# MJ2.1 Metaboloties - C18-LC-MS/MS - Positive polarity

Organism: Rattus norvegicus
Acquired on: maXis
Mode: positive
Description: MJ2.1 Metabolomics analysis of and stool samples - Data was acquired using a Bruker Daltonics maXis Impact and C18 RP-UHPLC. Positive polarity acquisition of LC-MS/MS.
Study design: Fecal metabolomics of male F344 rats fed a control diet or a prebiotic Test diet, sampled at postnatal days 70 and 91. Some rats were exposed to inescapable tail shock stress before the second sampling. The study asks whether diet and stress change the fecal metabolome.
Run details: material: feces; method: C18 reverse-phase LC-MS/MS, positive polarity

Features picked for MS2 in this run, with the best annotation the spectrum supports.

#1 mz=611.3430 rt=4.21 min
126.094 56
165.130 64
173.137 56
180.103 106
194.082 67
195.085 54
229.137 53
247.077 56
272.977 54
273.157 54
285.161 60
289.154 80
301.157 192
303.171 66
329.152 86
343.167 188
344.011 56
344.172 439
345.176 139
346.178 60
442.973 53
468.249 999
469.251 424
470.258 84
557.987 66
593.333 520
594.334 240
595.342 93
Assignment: Likely formula C33H46N4O7 ([M+H]+, ion C33H47N4O7+). Class: Tetrapyrroles and derivatives.
Candidates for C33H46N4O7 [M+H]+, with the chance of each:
- CCC1C(C=C2NC(Cc3[nH]c(CC4NC(=O)C(C(C)O)=C4C)c(C)c3CCC(=O)O)=C(CCC(=O)O)C2C)NC(=O)C1C: 0.06
- CC=C1C(O)NC(Cc2[nH]c(C=c3[nH]c(=C(O)C4NC(=O)C(C)C4CC)c(C)c3CCC(=O)O)c(CCC(=O)O)c2C)C1C: 0.06
- something else: 0.88
Peaks:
- m/z 593.333 C33H45N4O6+
- m/z 468.249 C26H34N3O5+
- m/z 344.172 C16H26NO7+
- m/z 343.167 C19H23N2O4+
- m/z 303.171 C17H23N2O3+
- m/z 301.157 C20H19N3+•
- m/z 289.154 C16H21N2O3+
- m/z 285.161 C17H21N2O2+
- m/z 195.085 C7H15O6+
- m/z 194.082 C10H12NO3+
- m/z 180.103 C10H14NO2+

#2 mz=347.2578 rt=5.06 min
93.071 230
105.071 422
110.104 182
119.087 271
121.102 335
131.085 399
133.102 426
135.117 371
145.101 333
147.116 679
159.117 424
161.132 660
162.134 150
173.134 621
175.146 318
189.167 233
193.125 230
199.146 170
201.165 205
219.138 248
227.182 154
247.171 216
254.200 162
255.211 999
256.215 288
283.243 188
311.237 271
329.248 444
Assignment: Composition C22H35O3+; not identified further. Class: Steroids and steroid derivatives.
Candidates, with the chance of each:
- CC1C(=O)OC2CC3C4CCC5CC(O)CCC5(C)C4CCC3(C)C21 as [M+H]+: 0.13
- Dinordeoxycholic acid, CC(C(=O)O)C1CCC2C3CCC4CC(O)CCC4(C)C3CC(O)C12C as [M+H-H2O]+: 0.06
- Bis-nor-chenodeoxycholic-acid, CC(C(=O)O)C1CCC2C3C(O)CC4CC(O)CCC4(C)C3CCC12C as [M+H-H2O]+: 0.04
- something else: 0.77
Peaks:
- m/z 329.248 C22H33O2+
- m/z 311.237 C22H31O+
- m/z 283.243 C21H31+
- m/z 255.211 C19H27+
- m/z 219.138 C14H19O2+
- m/z 161.132 C12H17+
- m/z 159.117 C12H15+
- m/z 147.116 C11H15+
- m/z 145.101 C11H13+
- m/z 135.117 C10H15+
- m/z 131.085 C10H11+
- m/z 121.102 C9H13+
- m/z 105.071 C8H9+
- m/z 93.071 C7H9+

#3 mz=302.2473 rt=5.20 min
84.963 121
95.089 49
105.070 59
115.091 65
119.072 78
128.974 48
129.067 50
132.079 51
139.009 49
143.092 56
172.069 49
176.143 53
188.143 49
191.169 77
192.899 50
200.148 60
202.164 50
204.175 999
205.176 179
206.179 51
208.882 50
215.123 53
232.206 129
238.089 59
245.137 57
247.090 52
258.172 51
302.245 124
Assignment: Likely formula C20H31NO ([M+H]+, ion C20H32NO+).
Peaks:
- m/z 302.245 precursor
- m/z 232.206 C16H26N+
- m/z 204.175 C14H22N+
- m/z 188.143 C13H18N+
- m/z 176.143 C12H18N+
- m/z 105.070 C8H9+

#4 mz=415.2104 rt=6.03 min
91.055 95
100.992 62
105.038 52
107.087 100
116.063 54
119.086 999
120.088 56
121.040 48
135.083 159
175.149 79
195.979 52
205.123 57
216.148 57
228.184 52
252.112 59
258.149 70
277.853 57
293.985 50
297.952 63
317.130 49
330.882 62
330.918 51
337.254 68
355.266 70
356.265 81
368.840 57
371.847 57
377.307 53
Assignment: Composition C24H31O6+; not identified further.
Peaks:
- m/z 205.123 C13H17O2+
- m/z 119.086 C9H11+
- m/z 91.055 C7H7+
